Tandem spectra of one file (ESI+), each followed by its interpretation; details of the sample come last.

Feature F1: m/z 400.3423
- 81.0700 = 17
- 83.0856 = 15 "C6H11+"
- 85.0285 = 999 "C4H5O2+"
- 85.1012 = 12 "C6H13+"
- 86.0318 = 48
- 95.0855 = 22 "C7H11+"
- 97.1011 = 12
- 109.1012 = 14
- 119.0855 = 50
- 143.1067 = 13
- 144.1019 = 32 "C7H14NO2+"
- 239.2367 = 24 "C16H31O+ (loss of C7H15NO3)"
- 283.2627 = 117
- 341.2687 = 66 "C20H37O4+ (loss of C3H9N)"
- 342.2724 = 17
- 361.1775 = 10
- 400.3423 = 489 "C23H46NO4+ precursor"
Call: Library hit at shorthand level: CAR 16:0 | C23H45NO4 | [M+H]+. Compound class: acylcarnitine. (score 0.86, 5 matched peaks). Retention time: 409 s.

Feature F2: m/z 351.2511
- 79.0545 = 72 "C6H7+"
- 81.0701 = 270 "C6H9+"
- 83.0857 = 144 "C6H11+"
- 85.1013 = 104 "C6H13+"
- 89.0597 = 135
- 93.0700 = 106 "C7H9+"
- 95.0856 = 267 "C7H11+"
- 97.1014 = 86 "C7H13+"
- 107.0856 = 81 "C8H11+"
- 109.1012 = 168 "C8H13+"
- 115.0866 = 100
- 116.0707 = 160
- 119.0855 = 74 "C9H11+"
- 121.1012 = 160
- 123.1167 = 81
- 135.1170 = 102
- 149.1341 = 52
- 151.0964 = 139 "C6H15O4+"
- 230.1400 = 72
- 309.2095 = 51
- 335.2942 = 119
- 351.2505 = 999 "C19H36NaO4+ precursor"
Call: Lipid MG 16:1 (C19H36O4, [M+Na]+); chains and positions are not fixed. This ion alone may not settle the call. Retention time: 409 s.

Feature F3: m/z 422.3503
- 75.0443 = 327 "C3H7O2+"
- 81.0700 = 194 "C6H9+"
- 83.0857 = 175 "C6H11+"
- 85.0285 = 256 "C4H5O2+"
- 85.1012 = 211 "C6H13+"
- 89.0597 = 196
- 95.0855 = 318 "C7H11+"
- 97.1012 = 114 "C7H13+"
- 109.1012 = 206 "C8H13+"
- 111.1168 = 47 "C8H15+"
- 123.1168 = 97
- 131.0703 = 270 "C6H11O3+"
- 133.0859 = 105
- 137.1323 = 58 "C10H17+"
- 239.1485 = 59 "C10H23O6+ (loss of C12H25N)"
- 239.2369 = 264
- 240.2408 = 59
- 313.2730 = 999 "C19H37O3+ (loss of C3H11NO3)"
- 314.2764 = 265
- 363.2506 = 154
- 387.3107 = 796 "C22H43O5+ (loss of H2O + NH3)"
- 388.3140 = 279
Call: C22H48NO6+; most likely C22H44O6 as [M+NH4]+. No structure assigned. Likely class: Glycerolipids. Retention time: 412 s.
Structure candidates for C22H44O6 [M+NH4]+, most likely first: [3-(2,3-dihydroxypropoxy)-2-hydroxypropyl] hexadecanoate, CCCCCCCCCCCCCCCC(=O)OCC(O)COCC(O)CO (0.44); CC(C)CCCCCCCCCCCCC(=O)OCC(O)COCC(O)CO (0.05); [2-(2,3-dihydroxypropoxy)-3-hydroxypropyl] hexadecanoate, CCCCCCCCCCCCCCCC(=O)OCC(CO)OCC(O)CO (0.04); CCCCCCCCCCCCCCCC(=O)OC(CO)COCC(O)CO (in silico) (0.03); other (0.44)

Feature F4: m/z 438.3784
- 85.1012 = 11
- 87.0441 = 13
- 89.0597 = 999
- 90.0630 = 50
- 107.0702 = 26
- 133.0859 = 742
- 134.0892 = 55
- 151.0965 = 67 "C6H15O4+"
- 177.1121 = 123
- 188.1278 = 13
- 195.1227 = 56 "C8H19O5+"
- 210.1102 = 19
- 239.1488 = 838 "C10H23O6+ (loss of C13H29N)"
- 240.1521 = 114
- 241.1539 = 10
Call: C23H52NO6+; most likely C23H48O6 as [M+NH4]+. No structure assigned. Likely class: Organooxygen compounds. Retention time: 414 s.
Structure candidates for C23H48O6 [M+NH4]+, most likely first: 2-[2-[2-[2-(2-tridecoxyethoxy)ethoxy]ethoxy]ethoxy]ethanol, CCCCCCCCCCCCCOCCOCCOCCOCCOCCO (0.13); CCCCCCCCCCCC(C)OCCOCCOCCOCCOCCO (in silico) (0.08); CCCCCCCC(CCCCC)OCCOCCOCCOCCOCCO (0.03); other (0.76)

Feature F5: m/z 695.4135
- 109.0260 = 9 "C4H6NaO2+"
- 167.0675 = 8 "C7H12NaO3+"
- 183.0626 = 16 "C7H12NaO4+"
- 213.0733 = 7 "C8H14NaO5+"
- 219.1745 = 10 "C15H23O+"
- 301.1766 = 44 "C17H26NaO3+"
- 302.1798 = 10
- 343.2226 = 8 "C20H32NaO3+"
- 357.2034 = 15 "C20H30NaO4+"
- 369.2036 = 9 "C21H30NaO4+"
- 371.2188 = 10 "C21H32NaO4+"
- 417.2248 = 71 "C22H34NaO6+"
- 418.2276 = 19
- 443.2402 = 140 "C24H36NaO6+"
- 444.2437 = 39
- 473.2497 = 7 "C25H38NaO7+"
- 474.2587 = 5
- 638.3414 = 7
- 639.3497 = 24 "C35H52NaO9+ (loss of C4H8)"
- 640.3540 = 10
- 695.4130 = 999 "C39H60NaO9+ precursor"
Call: C39H60NaO9+; most likely C39H60O9 as [M+Na]+. No structure assigned. Likely class: Benzene and substituted derivatives. Retention time: 414 s.

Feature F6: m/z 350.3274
- 81.0700 = 26
- 83.0857 = 12
- 85.1012 = 12
- 89.0597 = 706
- 90.0630 = 35
- 95.0855 = 31
- 107.0702 = 47 "C4H11O3+"
- 109.1011 = 19
- 116.0705 = 35
- 121.1010 = 13
- 123.1169 = 11
- 133.0858 = 119
- 134.0893 = 10
- 142.1590 = 26
- 151.0965 = 999 "C6H15O4+ (loss of C13H29N)"
- 152.0998 = 82
- 210.1853 = 16
- 311.2550 = 11
- 335.2939 = 22
Call: C19H44NO4+; most likely C19H40O4 as [M+NH4]+. No structure assigned. Likely class: Organooxygen compounds. Retention time: 417 s.
Structure candidates for C19H40O4 [M+NH4]+, most likely first: 2-[2-(2-tridecoxyethoxy)ethoxy]ethanol, CCCCCCCCCCCCCOCCOCCOCCO (0.50); 2-[2-(2-tridecan-2-yloxyethoxy)ethoxy]ethanol, CCCCCCCCCCCC(C)OCCOCCOCCO (0.09); other (0.41)

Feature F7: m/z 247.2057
- 81.0700 = 63 "C6H9+ (loss of C11H18O)"
- 95.0855 = 91 "C7H11+ (loss of C10H16O)"
- 107.0855 = 65 "C8H11+ (loss of C9H16O)"
- 109.1012 = 71 "C8H13+ (loss of C9H14O)"
- 119.0855 = 72 "C9H11+ (loss of C8H16O)"
- 121.1011 = 111
- 123.0803 = 134 "C8H11O+ (loss of C9H16)"
- 124.0869 = 294
- 133.1010 = 77 "C10H13+ (loss of C7H14O)"
- 135.0804 = 64 "C9H11O+ (loss of C8H16)"
- 145.1012 = 58 "C11H13+ (loss of C6H14O)"
- 147.1167 = 70 "C11H15+ (loss of C6H12O)"
- 149.1325 = 68 "C11H17+ (loss of C6H10O)"
- 159.1168 = 89 "C12H15+ (loss of C5H12O)"
- 161.1324 = 104 "C12H17+ (loss of C5H10O)"
- 163.1118 = 130 "C11H15O+ (loss of C6H12)"
- 173.1324 = 105 "C13H17+ (loss of C4H10O)"
- 177.1276 = 60 "C12H17O+ (loss of C5H10)"
- 189.1636 = 106 "C14H21+ (loss of C3H6O)"
- 229.1950 = 310 "C17H25+ (loss of H2O)"
- 230.1982 = 69
- 247.2055 = 999 "C17H27O+ precursor"
Call: Composition C17H27O+; not identified further. Likely class: Prenol lipids. Retention time: 418 s.
Structure candidates for C17H26O [M+H]+, most likely first: Acetylcedrene, CC(=O)C1=C(C)C2CC3(C1)C(C)CCC3C2(C)C (0.09); C=C1CCC23CC1C(C)(C)C2C(C(C)=O)CC3C (0.04); other (0.87)

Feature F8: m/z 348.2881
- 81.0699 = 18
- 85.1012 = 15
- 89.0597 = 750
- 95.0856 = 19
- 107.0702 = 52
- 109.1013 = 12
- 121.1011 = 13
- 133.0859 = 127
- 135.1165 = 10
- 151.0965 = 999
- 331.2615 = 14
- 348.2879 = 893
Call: Composition C20H39NNaO2+; not identified further. This ion alone may not settle the call. Retention time: 419 s.

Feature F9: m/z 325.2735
- 79.0544 = 190 "C6H7+"
- 81.0700 = 877 "C6H9+"
- 83.0856 = 539 "C6H11+"
- 85.1013 = 339 "C6H13+"
- 93.0699 = 301 "C7H9+"
- 95.0855 = 999 "C7H11+"
- 97.1012 = 475 "C7H13+"
- 107.0855 = 282 "C8H11+"
- 109.1012 = 364 "C8H13+"
- 111.0804 = 159 "C7H11O+"
- 119.0855 = 310 "C9H11+"
- 121.1011 = 486
- 135.1168 = 888
- 137.0960 = 154 "C9H13O+ (loss of C11H24O2)"
- 137.1324 = 171 "C10H17+ (loss of C10H20O3)"
- 149.1326 = 179 "C11H17+ (loss of C9H20O3)"
- 155.1430 = 514 "C10H19O+ (loss of C10H18O2)"
- 289.2522 = 156 "C20H33O+ (loss of 2 H2O)"
- 307.2625 = 475 "C20H35O2+ (loss of H2O)"
- 308.2947 = 144
- 309.2774 = 268
- 325.2733 = 826 "C20H37O3+ precursor"
Call: Composition C20H37O3+; not identified further. Likely class: Glycerolipids. Retention time: 422 s.

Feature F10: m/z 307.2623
- 79.0544 = 148 "C6H7+"
- 81.0700 = 655 "C6H9+"
- 83.0856 = 197 "C6H11+"
- 85.1013 = 392
- 89.0598 = 120
- 93.0699 = 277 "C7H9+"
- 95.0855 = 747 "C7H11+"
- 97.1012 = 112 "C7H13+"
- 107.0703 = 173
- 107.0855 = 225 "C8H11+"
- 109.1012 = 242 "C8H13+ (loss of C12H22O2)"
- 119.0855 = 112 "C9H11+ (loss of C11H24O2)"
- 121.1012 = 141
- 123.1167 = 113
- 135.1168 = 999
- 136.1201 = 127
- 137.0961 = 166 "C9H13O+ (loss of C11H22O)"
- 137.1325 = 158 "C10H17+ (loss of C10H18O2)"
- 153.1274 = 125 "C10H17O+ (loss of C10H18O)"
- 155.1430 = 732
- 156.1467 = 97
- 289.2519 = 143 "C20H33O+ (loss of H2O)"
Call: [M+H]+ of C20H34O2. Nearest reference: FA 20:3; the fit is partial. Belongs to fatty acid. Co-elutes with F9, which gives this ion as a fragment: possibly formed in the source. Retention time: 422 s.

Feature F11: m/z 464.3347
- 102.0550 = 7 "C4H8NO2+"
- 125.0570 = 7 "C5H10NaO2+"
- 188.1280 = 75 "C9H18NO3+"
- 189.1316 = 8
- 210.1100 = 136 "C9H17NNaO3+"
- 211.1132 = 15
- 220.1243 = 7
- 235.1481 = 14 "C18H19+"
- 255.2314 = 5
- 361.2713 = 6 "C21H38NaO3+ (loss of C4H9NO2)"
- 464.3347 = 999 "C25H47NNaO5+ precursor"
Call: C25H47NNaO5+; most likely C25H47NO5 as [M+Na]+. No structure assigned. Retention time: 427 s.

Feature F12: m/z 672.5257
- 87.0441 = 78 "C4H7O2+"
- 89.0597 = 999 "C4H9O2+"
- 90.0630 = 48
- 107.0701 = 30
- 117.0909 = 12
- 131.0704 = 30
- 133.0858 = 745 "C6H13O3+"
- 134.0891 = 51
- 175.0966 = 19
- 177.1121 = 236 "C8H17O4+"
- 178.1153 = 28
- 181.0266 = 18
- 221.1172 = 14
- 221.1387 = 40
- 283.1748 = 25
- 327.2015 = 12
- 371.2296 = 15
- 415.2524 = 25
- 447.3466 = 26
- 459.2795 = 186 "C20H43O11+"
- 460.2830 = 45
- 655.3351 = 31
Call: C34H74NO11+; most likely C34H70O11 as [M+NH4]+. No structure assigned. Likely class: Organooxygen compounds. Retention time: 427 s.
Structure candidates for C34H70O11 [M+NH4]+, most likely first: CCCCCCCCCCCCCCOCCOCCOCCOCCOCCOCCOCCOCCOCCOCCO (0.28); CCCCCCCCCCCCC(C)OCCOCCOCCOCCOCCOCCOCCOCCOCCOCCO (in silico) (0.05); other (0.67)

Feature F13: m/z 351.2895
- 79.0544 = 221 "C6H7+"
- 81.0700 = 855 "C6H9+"
- 83.0492 = 251 "C5H7O+"
- 83.0856 = 414 "C6H11+"
- 85.1012 = 535 "C6H13+"
- 93.0699 = 452 "C7H9+"
- 95.0855 = 999 "C7H11+"
- 97.1012 = 314 "C7H13+"
- 107.0855 = 425 "C8H11+"
- 109.1011 = 510 "C8H13+"
- 112.0280 = 191
- 113.0960 = 419
- 119.0855 = 252 "C9H11+"
- 121.1011 = 622
- 123.1168 = 266
- 135.1167 = 517
- 145.1012 = 185
- 149.1325 = 230 "C11H17+"
- 187.1480 = 310
- 315.2680 = 220 "C22H35O+ (loss of 2 H2O)"
- 333.2782 = 559 "C22H37O2+ (loss of H2O)"
- 335.2934 = 327
Call: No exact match. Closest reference: FA 20:2 ([M+H]+ 309.2788), shifted by +42.0106 (+C2H2O). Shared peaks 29, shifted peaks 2. So [M+H]+ of C22H38O3. The formula is firmer than the structure. Retention time: 428 s.

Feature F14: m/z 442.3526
- 76.0759 = 53 "C3H10NO+"
- 86.0601 = 67 "C4H8NO+"
- 102.0550 = 33
- 124.0756 = 15
- 170.1176 = 41 "C9H16NO2+"
- 188.1281 = 999 "C9H18NO3+"
- 189.1315 = 115
- 206.1387 = 146 "C9H20NO4+"
- 207.1420 = 16
- 442.3540 = 15 "C25H48NO5+ precursor"
Call: C25H48NO5+; most likely C25H47NO5 as [M+H]+. No structure assigned. Likely class: Fatty Acyls. Retention time: 433 s.

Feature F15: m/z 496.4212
- 83.0492 = 16
- 85.0285 = 33
- 87.0441 = 19
- 89.0597 = 999
- 90.0630 = 47
- 107.0703 = 28
- 133.0859 = 704
- 134.0892 = 49
- 142.9926 = 14
- 151.0965 = 19
- 177.1121 = 214
- 178.1155 = 21
- 195.0241 = 10
- 195.1227 = 53 "C8H19O5+"
- 221.1388 = 11
- 239.1488 = 46 "C10H23O6+"
- 283.1746 = 668 "C12H27O7+"
- 284.1779 = 103
- 285.1793 = 13
- 447.3467 = 26
Call: C26H58NO7+; most likely C26H54O7 as [M+NH4]+. No structure assigned. Likely class: Organooxygen compounds. Retention time: 434 s.
Structure candidates for C26H54O7 [M+NH4]+, most likely first: 3,6,9,12,15,18-Hexaoxadotriacontan-1-ol, CCCCCCCCCCCCCCOCCOCCOCCOCCOCCOCCO (0.30); CCCCCCCCCCCCC(C)OCCOCCOCCOCCOCCOCCO (in silico) (0.07); other (0.63)

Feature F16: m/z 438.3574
- 81.0700 = 72 "C6H9+"
- 83.0857 = 32
- 85.0285 = 999 "C4H5O2+"
- 86.0318 = 49
- 95.0855 = 105 "C7H11+"
- 97.1011 = 32
- 107.0856 = 13
- 109.1011 = 94 "C8H13+"
- 111.1167 = 14
- 121.1011 = 15
- 123.1168 = 43
- 137.1326 = 20
- 144.1019 = 29
- 221.2266 = 15
- 226.2533 = 17
- 241.2158 = 15
- 249.2576 = 14
- 259.2414 = 19
- 277.2519 = 44 "C19H33O+ (loss of C7H15NO3)"
- 379.2842 = 187 "C23H39O4+ (loss of C3H9N)"
- 380.2873 = 58
- 438.3575 = 410 "C26H48NO4+ precursor"
Call: [M+H]+ of CAR 19:2, C26H47NO4 (rule-based lipid annotation). Retention time: 437 s.

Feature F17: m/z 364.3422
- 79.0544 = 12
- 81.0700 = 26
- 83.0856 = 16
- 85.1013 = 12
- 89.0597 = 774
- 90.0629 = 37
- 93.0700 = 16
- 95.0855 = 28
- 97.1012 = 14
- 107.0703 = 54 "C4H11O3+"
- 107.0855 = 12
- 109.1011 = 18
- 121.1009 = 15
- 133.0859 = 118
- 151.0965 = 999 "C6H15O4+"
- 152.0999 = 74
- 244.2632 = 15
Call: C20H46NO4+; most likely C20H42O4 as [M+NH4]+. No structure assigned. Likely class: Organooxygen compounds. Retention time: 439 s.
Structure candidates for C20H42O4 [M+NH4]+, most likely first: 2-[2-(2-tetradecoxyethoxy)ethoxy]ethanol, CCCCCCCCCCCCCCOCCOCCOCCO (0.59); other (0.41)

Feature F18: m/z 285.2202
- 81.0701 = 39 "C6H9+"
- 83.0856 = 55 "C6H11+"
- 85.1013 = 16 "C6H13+"
- 95.0855 = 40 "C7H11+ (loss of C13H18O)"
- 97.1012 = 17 "C7H13+ (loss of C13H16O)"
- 109.1012 = 29 "C8H13+ (loss of C12H16O)"
- 123.1168 = 164
- 124.1201 = 21
- 147.0804 = 111 "C10H11O+ (loss of C10H18)"
- 155.0855 = 61 "C12H11+ (loss of C8H18O)"
- 169.1011 = 33 "C13H13+ (loss of C7H16O)"
- 183.1168 = 33 "C14H15+ (loss of C6H14O)"
- 189.1273 = 49 "C13H17O+ (loss of C7H12)"
- 197.1324 = 103 "C15H17+ (loss of C5H12O)"
- 198.1360 = 21
- 201.1275 = 20 "C14H17O+ (loss of C6H12)"
- 211.1482 = 29 "C16H19+ (loss of C4H10O)"
- 225.1638 = 43 "C17H21+ (loss of C3H8O)"
- 243.1742 = 69 "C17H23O+ (loss of C3H6)"
- 244.1777 = 15
- 267.2108 = 17 "C20H27+ (loss of H2O)"
- 285.2207 = 999 "C20H29O+ precursor"
Call: C20H29O+; most likely C20H28O as [M+H]+. No structure assigned. Likely class: Prenol lipids. Retention time: 440 s.
Structure candidates for C20H28O [M+H]+, most likely first: 7-Dehydroabietanone, CC(C)c1ccc2c(c1)C(=O)CC1C(C)(C)CCCC21C (0.49); other (0.51)

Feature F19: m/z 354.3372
- 81.0700 = 738 "C6H9+"
- 83.0856 = 874 "C6H11+"
- 85.1013 = 205 "C6H13+"
- 93.0699 = 166 "C7H9+"
- 95.0855 = 905 "C7H11+"
- 97.1012 = 999 "C7H13+"
- 107.0855 = 190 "C8H11+"
- 109.1012 = 559 "C8H13+"
- 111.1168 = 492 "C8H15+"
- 121.1011 = 299
- 123.1168 = 308
- 125.1324 = 173 "C9H17+"
- 133.1011 = 189 "C10H13+"
- 135.1167 = 263
- 147.1168 = 200 "C11H15+"
- 149.1326 = 176 "C11H17+"
- 161.1324 = 160 "C12H17+ (loss of C10H27NO2)"
- 175.1482 = 214 "C13H19+ (loss of C9H25NO2)"
- 301.2881 = 240 "C22H37+ (loss of 2 H2O + NH3)"
- 319.2993 = 534 "C22H39O+ (loss of H2O + NH3)"
- 320.3025 = 153
- 336.3277 = 183 "C22H42NO+ (loss of H2O)"
Call: Composition C22H44NO2+; not identified further. Retention time: 447 s.

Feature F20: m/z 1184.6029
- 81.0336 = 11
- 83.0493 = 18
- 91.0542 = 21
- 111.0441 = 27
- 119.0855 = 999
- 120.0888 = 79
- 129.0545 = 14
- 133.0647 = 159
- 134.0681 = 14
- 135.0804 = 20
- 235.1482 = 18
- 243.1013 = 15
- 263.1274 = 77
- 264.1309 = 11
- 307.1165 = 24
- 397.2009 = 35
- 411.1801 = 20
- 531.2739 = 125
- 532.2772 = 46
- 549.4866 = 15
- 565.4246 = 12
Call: Not annotated. Retention time: 448 s.

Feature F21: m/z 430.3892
- 81.0700 = 67 "C6H9+"
- 83.0493 = 50 "C5H7O+"
- 85.0285 = 77 "C4H5O2+"
- 85.1012 = 66 "C6H13+"
- 95.0855 = 88 "C7H11+"
- 98.0964 = 203 "C6H12N+"
- 107.0855 = 99 "C8H11+"
- 109.1012 = 50 "C8H13+"
- 111.0439 = 51 "C6H7O2+"
- 116.1070 = 85 "C6H14NO+"
- 119.0855 = 999 "C9H11+"
- 129.0546 = 154 "C6H9O3+"
- 135.0804 = 396 "C9H11O+"
- 143.1067 = 59 "C8H15O2+"
- 147.0653 = 50 "C6H11O4+"
- 156.1384 = 270 "C9H18NO+"
- 171.1380 = 69 "C10H19O2+"
- 174.1489 = 991 "C9H20NO2+"
- 175.1524 = 102
- 297.2781 = 452 "C19H37O2+ (loss of C6H15NO2)"
- 298.2815 = 102
- 430.3889 = 742 "C25H52NO4+ precursor"
Call: Tentative composition C25H52NO4+. Retention time: 451 s.
Structure candidates for C25H51NO4 [M+H]+, most likely first: CCCCCCCCCCCCCCCC(=O)OC(C)CN(CC(C)O)CC(C)O (in silico) (0.17); other (0.83)

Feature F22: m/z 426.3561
- 81.0700 = 25
- 83.0857 = 33
- 85.0285 = 999 "C4H5O2+"
- 86.0318 = 40
- 95.0855 = 31
- 97.1011 = 28
- 109.1011 = 25
- 111.1168 = 13
- 121.1012 = 17
- 123.1170 = 14
- 135.1168 = 14
- 144.1019 = 28
- 165.0911 = 21
- 265.2522 = 49 "C18H33O+ (loss of C7H15NO3)"
- 266.2563 = 11
- 283.2627 = 63 "C18H35O2+ (loss of C7H13NO2)"
- 284.2659 = 13
- 324.3258 = 22
- 367.2844 = 115 "C22H39O4+ (loss of C3H9N)"
- 368.2874 = 34
- 426.3576 = 430 "C25H48NO4+ precursor"
Call: Composition C25H48NO4+; not identified further. Likely class: Fatty Acyls. Retention time: 452 s.

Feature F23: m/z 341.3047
- 81.0700 = 434 "C6H9+"
- 83.0857 = 443 "C6H11+"
- 85.0650 = 91 "C5H9O+"
- 85.1013 = 256 "C6H13+"
- 95.0856 = 536 "C7H11+"
- 97.1012 = 519 "C7H13+"
- 107.0857 = 91 "C8H11+"
- 109.1012 = 333 "C8H13+"
- 111.1169 = 263 "C8H15+"
- 121.1012 = 135
- 123.1168 = 213
- 125.1325 = 90 "C9H17+"
- 133.1013 = 82
- 135.1169 = 107
- 137.1325 = 102 "C10H17+"
- 141.1275 = 103 "C9H17O+"
- 149.1325 = 91 "C11H17+ (loss of C10H24O3)"
- 240.2319 = 131
- 283.2626 = 350
- 296.2946 = 117
- 305.2833 = 121 "C21H37O+ (loss of 2 H2O)"
- 341.3059 = 999 "C21H41O3+ precursor"
Call: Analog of Lactobacillic acid (CCCCCCC1CC1CCCCCCCCCC(=O)O); mass difference +44.0262, +C2H4O. (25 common, 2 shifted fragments) So [M+H]+ of C21H40O3. The formula is firmer than the structure. Retention time: 452 s.

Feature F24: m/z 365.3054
- 79.0544 = 112 "C6H7+"
- 81.0701 = 527 "C6H9+"
- 83.0857 = 288 "C6H11+"
- 91.0543 = 110 "C7H7+"
- 93.0699 = 133 "C7H9+"
- 95.0856 = 503 "C7H11+"
- 97.0649 = 45 "C6H9O+"
- 97.1012 = 197 "C7H13+"
- 99.0804 = 56 "C6H11O+"
- 105.0699 = 82 "C8H9+"
- 107.0856 = 112 "C8H11+"
- 109.1012 = 252 "C8H13+"
- 111.1170 = 47 "C8H15+"
- 119.0855 = 84 "C9H11+"
- 121.1012 = 117
- 123.1168 = 89
- 125.0961 = 48 "C8H13O+"
- 133.1012 = 104 "C10H13+"
- 135.1168 = 77
- 147.1169 = 86 "C11H15+"
- 161.1325 = 49 "C12H17+"
- 365.3052 = 999 "C23H41O3+ precursor"
Call: Composition C23H41O3+; not identified further. Retention time: 452 s.

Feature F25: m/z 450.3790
- 75.0443 = 343 "C3H7O2+"
- 81.0700 = 163 "C6H9+"
- 83.0856 = 133 "C6H11+"
- 85.0285 = 168 "C4H5O2+"
- 85.1012 = 193 "C6H13+"
- 87.0441 = 35
- 95.0855 = 280 "C7H11+"
- 97.1012 = 192 "C7H13+"
- 109.1012 = 175 "C8H13+"
- 111.1168 = 91 "C8H15+"
- 123.1168 = 106
- 131.0703 = 315 "C6H11O3+"
- 137.1325 = 59 "C10H17+"
- 149.0809 = 38
- 249.2573 = 36
- 267.2680 = 211
- 268.2715 = 45
- 341.3051 = 999 "C21H41O3+ (loss of C3H11NO3)"
- 342.3084 = 287
- 415.3418 = 823 "C24H47O5+ (loss of H2O + NH3)"
- 416.3451 = 291
- 447.3472 = 62
Call: C24H52NO6+; most likely C24H48O6 as [M+NH4]+. No structure assigned. Likely class: Glycerolipids. Retention time: 453 s.
Structure candidates for C24H48O6 [M+NH4]+, most likely first: 3-(2,3-Dihydroxypropoxy)-2-hydroxypropyl stearate, CCCCCCCCCCCCCCCCCC(=O)OCC(O)COCC(O)CO (0.49); CCCCCCCCCCCCCCCCCC(=O)OC(CO)COCC(O)CO (0.09); CC(C)CCCCCCCCCCCCCCC(=O)OCC(O)COCC(O)CO (0.07); [2-(2,3-dihydroxypropoxy)-3-hydroxypropyl] octadecanoate, CCCCCCCCCCCCCCCCCC(=O)OCC(CO)OCC(O)CO (0.04); other (0.31)

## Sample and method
Listed for the study as a whole: Homo sapiens, Propionibacterium acnes
Instrument: Q Exactive
Preparation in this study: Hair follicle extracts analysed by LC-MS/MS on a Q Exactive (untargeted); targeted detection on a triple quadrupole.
Dataset: hair follicles propimycin detection
Accession: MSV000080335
